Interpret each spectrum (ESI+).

{"title": "S1", "selectedIonMz": 299.2571, "chargeState": "1+", "mz": [95.085, 97.101, 111.117, 121.101, 123.116, 135.118, 149.128, 219.209, 220.213, 235.201, 237.223, 238.228, 253.214, 256.236, 271.227, 272.225, 283.260, 299.259], "height": [9, 16, 13, 8, 10, 14, 11, 41, 10, 12, 88, 18, 14, 14, 100, 14, 50, 71], "ion": ["C7H11+", "C7H13+", "C8H15+", "C9H13+", "C9H15+", "C10H15+", "", "C16H27+ (loss of C2H8O3)", "", "", "C16H29O+ (loss of C2H6O2)", "", "", "", "C16H31O3+ (loss of C2H4)", "", "", "precursor"]}
ID: Composition C18H35O3+; not identified further. (p = 1.00). Retention 434 s.

{"title": "S2", "selectedIonMz": 357.2996, "chargeState": "1+", "mz": [95.087, 109.101, 111.116, 121.099, 123.119, 135.115, 140.152, 177.162, 191.179, 247.240, 248.242, 265.251, 266.257, 283.263, 339.290, 340.291, 355.280, 357.297], "height": [10, 5, 7, 6, 7, 9, 3, 3, 10, 29, 3, 100, 10, 10, 40, 15, 5, 23], "ion": ["", "C8H13+", "C8H15+", "", "", "C10H15+", "", "", "C14H23+", "C18H31+", "", "C18H33O+ (loss of C3H8O3)", "", "C18H35O2+ (loss of C3H6O2)", "C21H39O3+ (loss of H2O)", "", "", "precursor"]}
ID: Level 3: C21H40O4 | [M+H]+ | MG 18:1 or isomer. Retention 437 s.

{"title": "S3", "selectedIonMz": 357.3002, "chargeState": "1+", "mz": [95.085, 96.089, 97.064, 107.086, 121.102, 123.114, 135.118, 151.148, 195.172, 247.240, 248.246, 265.253, 266.256, 283.262, 339.288, 340.288, 341.300, 357.296], "height": [5, 4, 5, 7, 7, 5, 7, 6, 7, 42, 4, 100, 16, 18, 63, 12, 5, 26], "ion": ["C7H11+", "", "C6H9O+", "C8H11+", "", "", "C10H15+", "C11H19+", "", "C18H31+", "", "C18H33O+ (loss of C3H8O3)", "", "C18H35O2+ (loss of C3H6O2)", "C21H39O3+ (loss of H2O)", "", "", "precursor"]}
ID: Level 3: C21H40O4 | [M+H]+ | MG 18:1 or isomer. Retention 442 s.

{"title": "S4", "selectedIonMz": 357.2986, "chargeState": "1+", "mz": [75.041, 91.054, 95.082, 97.098, 118.085, 121.102, 135.116, 149.131, 177.162, 227.160, 247.241, 248.244, 265.252, 266.257, 283.263, 339.287, 340.291, 357.296], "height": [6, 10, 17, 6, 6, 17, 10, 12, 9, 6, 49, 6, 100, 19, 18, 86, 23, 34], "ion": ["", "", "", "", "", "C9H13+", "C10H15+", "C11H17+", "C13H21+", "", "C18H31+", "", "C18H33O+ (loss of C3H8O3)", "", "C18H35O2+ (loss of C3H6O2)", "C21H39O3+ (loss of H2O)", "", "precursor"]}
ID: Tentative: MG 18:1 (C21H40O4, [M+H]+). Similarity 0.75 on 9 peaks. Retention 444 s.

{"title": "S5", "selectedIonMz": 325.2739, "chargeState": "1+", "mz": [95.081, 107.083, 123.115, 127.076, 127.112, 147.116, 149.134, 153.126, 165.124, 169.125, 245.222, 251.234, 261.222, 263.232, 279.231, 280.228, 297.236, 325.275], "height": [17, 18, 12, 13, 12, 14, 16, 11, 11, 24, 20, 11, 12, 34, 100, 17, 10, 47], "ion": ["", "", "C9H15+", "C7H11O2+", "C8H15O+", "C11H15+", "", "C10H17O+", "", "", "", "", "C18H29O+ (loss of C2H8O2)", "", "C18H31O2+ (loss of C2H6O)", "", "", "precursor"]}
ID: Composition C20H37O3+; not identified further. (p = 0.94). Retention 451 s.

{"title": "S6", "selectedIonMz": 298.2728, "chargeState": "1+", "mz": [85.103, 95.086, 97.099, 101.059, 103.073, 109.099, 239.237, 240.240, 257.247, 258.252, 275.256, 276.264, 298.271], "height": [2, 4, 6, 3, 3, 2, 37, 5, 100, 17, 11, 7, 4], "ion": ["", "C7H11+", "", "", "", "", "C16H31O+ (loss of C2H5NO)", "", "C16H33O2+ (loss of C2H3N)", "", "", "", "precursor"]}
ID: Composition C18H36NO2+; not identified further. (p = 0.95). Retention 456 s.

{"title": "S7", "selectedIonMz": 229.2148, "chargeState": "1+", "mz": [95.084, 101.058, 109.097, 125.098, 148.083, 181.156, 201.184, 219.192, 229.216], "height": [6, 6, 6, 6, 5, 5, 39, 4, 100], "ion": ["C7H11+", "", "", "", "", "", "C12H25O2+ (loss of C2H4)", "", "precursor"]}
ID: Ion C14H29O2+, likely [M+H]+ of C14H28O2; structure open. Likely class: Fatty Acyls. (p = 0.97). Retention 457 s.
Candidates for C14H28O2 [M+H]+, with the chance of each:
  Ethyl dodecanoate, CCCCCCCCCCCC(=O)OCC: 49%
  other: 51%

{"title": "S8", "selectedIonMz": 239.2359, "chargeState": "1+", "mz": [81.069, 83.085, 85.102, 95.085, 97.100, 109.101, 110.107, 111.117, 113.131, 123.118, 125.131, 127.145, 137.133, 155.184, 165.169, 179.178, 221.227, 239.234], "height": [12, 36, 49, 100, 48, 40, 12, 12, 12, 34, 8, 11, 41, 9, 9, 8, 12, 77], "ion": ["C6H9+", "C6H11+", "C6H13+", "C7H11+", "C7H13+", "C8H13+", "", "C8H15+", "", "C9H15+", "", "", "C10H17+", "", "", "", "C16H29+ (loss of H2O)", "precursor"]}
ID: Composition C16H31O+; not identified further. (p = 1.00). Retention 460 s.

{"title": "S9", "selectedIonMz": 283.2626, "chargeState": "1+", "mz": [125.095, 129.090, 135.118, 149.132, 157.121, 163.147, 167.142, 171.137, 181.157, 185.154, 199.169, 209.190, 213.186, 247.240, 248.245, 265.252, 266.255, 283.260], "height": [15, 12, 15, 13, 14, 15, 17, 12, 16, 12, 14, 11, 17, 57, 13, 100, 21, 38], "ion": ["C8H13O+", "C7H13O2+", "C10H15+", "C11H17+", "C9H17O2+", "", "C11H19O+", "C10H19O2+", "C12H21O+", "C11H21O2+ (loss of C7H14)", "C12H23O2+ (loss of C6H12)", "C14H25O+ (loss of C4H10O)", "C13H25O2+ (loss of C5H10)", "C18H31+ (loss of 2 H2O)", "", "C18H33O+ (loss of H2O)", "", "precursor"]}
ID: Composition C18H35O2+; not identified further. (p = 1.00). Retention 464 s.

{"title": "S10", "selectedIonMz": 312.2900, "chargeState": "1+", "mz": [83.083, 93.070, 95.084, 97.099, 109.099, 111.116, 117.093, 137.138, 165.163, 169.148, 179.176, 235.242, 253.251, 270.273, 271.262, 272.270, 289.270, 310.313], "height": [4, 4, 8, 5, 9, 6, 5, 4, 7, 4, 4, 17, 16, 4, 100, 25, 14, 7], "ion": ["", "", "", "", "", "C8H15+", "", "", "C12H21+", "", "", "C17H31+ (loss of C2H7NO2)", "C17H33O+ (loss of C2H5NO)", "", "C17H35O2+ (loss of C2H3N)", "", "", ""]}
ID: Composition C19H38NO2+; not identified further. (p = 0.97). Retention 471 s.

{"title": "S11", "selectedIonMz": 527.3727, "chargeState": "1+", "mz": [95.084, 151.111, 175.148, 187.148, 188.149, 199.152, 201.162, 219.174, 235.169, 269.224, 329.247, 357.240, 407.332, 408.331, 449.342, 450.349, 467.350, 468.358], "height": [13, 16, 37, 31, 13, 13, 21, 26, 21, 20, 37, 16, 24, 18, 55, 29, 100, 30], "ion": ["", "C10H15O+", "C13H19+", "C14H19+", "", "", "", "C15H23O+", "C15H23O2+", "C20H29+", "C22H33O2+", "C23H33O3+", "C29H43O+", "", "C31H45O2+ (loss of C2H6O3)", "", "C31H47O3+ (loss of C2H4O2)", ""]}
ID: Composition C33H51O5+; not identified further. (p = 0.94). Retention 477 s.

{"title": "S12", "selectedIonMz": 511.3791, "chargeState": "1+", "mz": [95.085, 119.087, 175.148, 189.163, 191.179, 201.162, 203.177, 209.118, 211.134, 215.176, 217.196, 229.194, 263.201, 391.334, 451.356, 452.360, 453.369, 511.377], "height": [15, 16, 23, 35, 52, 35, 67, 13, 13, 14, 16, 15, 34, 20, 100, 16, 31, 39], "ion": ["C7H11+", "", "C13H19+", "C14H21+", "C14H23+", "C15H21+", "", "C12H17O3+", "C12H19O3+", "", "C16H25+", "C17H25+", "C17H27O2+", "C29H43+", "C31H47O2+ (loss of C2H4O2)", "", "C31H49O2+ (loss of C2H2O2)", "precursor"]}
ID: Composition C33H51O4+; not identified further. Likely class: Prenol lipids. (p = 1.00). Retention 483 s.

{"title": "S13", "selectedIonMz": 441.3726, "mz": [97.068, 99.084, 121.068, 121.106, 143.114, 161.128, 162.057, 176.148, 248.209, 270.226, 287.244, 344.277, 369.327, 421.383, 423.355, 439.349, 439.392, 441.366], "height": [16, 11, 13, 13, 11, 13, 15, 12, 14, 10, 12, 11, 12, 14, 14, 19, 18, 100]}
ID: No confident match or formula. Retention 490 s.

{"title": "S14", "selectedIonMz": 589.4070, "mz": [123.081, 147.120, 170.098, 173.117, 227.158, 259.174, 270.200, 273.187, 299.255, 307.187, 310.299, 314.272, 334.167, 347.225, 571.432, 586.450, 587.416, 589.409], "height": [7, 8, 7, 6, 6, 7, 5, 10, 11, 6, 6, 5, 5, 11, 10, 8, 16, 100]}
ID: No annotation. Retention 511 s.

{"title": "S15", "selectedIonMz": 443.3872, "chargeState": "1+", "mz": [95.086, 109.101, 121.101, 149.132, 161.133, 173.136, 177.163, 195.178, 229.193, 230.202, 231.216, 257.222, 425.379, 426.386, 427.395, 428.401, 441.293, 443.387], "height": [14, 36, 13, 27, 31, 15, 23, 15, 21, 14, 19, 16, 100, 27, 22, 15, 15, 86], "ion": ["C7H11+", "C8H13+", "C9H13+", "C11H17+", "C12H17+", "", "C13H21+", "", "C17H25+", "", "", "", "C30H49O+ (loss of H2O)", "", "", "", "", ""]}
ID: Composition C30H51O2+; not identified further. (p = 0.99). Retention 524 s.
Candidates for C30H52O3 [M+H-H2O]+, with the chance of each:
  Panaxadiol, CC1(C)CCCC(C)(C2CCC3(C)C2C(O)CC2C4(C)CCC(O)C(C)(C)C4CCC23C)O1: 14%
  other: 86%

{"title": "S16", "selectedIonMz": 663.4542, "chargeState": "1+", "mz": [117.090, 175.134, 251.051, 327.080, 328.080, 383.141, 384.139, 385.140, 439.205, 440.205, 495.267, 496.272, 497.266, 551.328, 552.335, 607.393, 608.391, 663.454], "height": [3, 3, 3, 13, 6, 26, 8, 3, 38, 7, 46, 20, 3, 33, 13, 35, 9, 100], "ion": ["", "", "", "", "", "C22H24O4P+", "", "", "C26H32O4P+", "", "C30H40O4P+", "", "", "C34H48O4P+", "", "C38H56O4P+ (loss of C4H8)", "", "precursor"]}
ID: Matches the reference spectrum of Tris(2,4-di-tert-butylphenyl)phosphate. Formula C42H63O4P, ion [M+H]+, structure CC(C)(C)c1ccc(OP(=O)(Oc2ccc(C(C)(C)C)cc2C(C)(C)C)Oc2ccc(C(C)(C)C)cc2C(C)(C)C)c(C(C)(C)C)c1. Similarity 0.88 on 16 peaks. Retention 552 s.

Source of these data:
Organism: Homo sapiens
Mass spectrometer: maXis
Preparation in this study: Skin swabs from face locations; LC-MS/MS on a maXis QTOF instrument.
Material: facial skin swab
Time: day 1, 24 hours after first use
Treatment: Colgate facial cleanser
Data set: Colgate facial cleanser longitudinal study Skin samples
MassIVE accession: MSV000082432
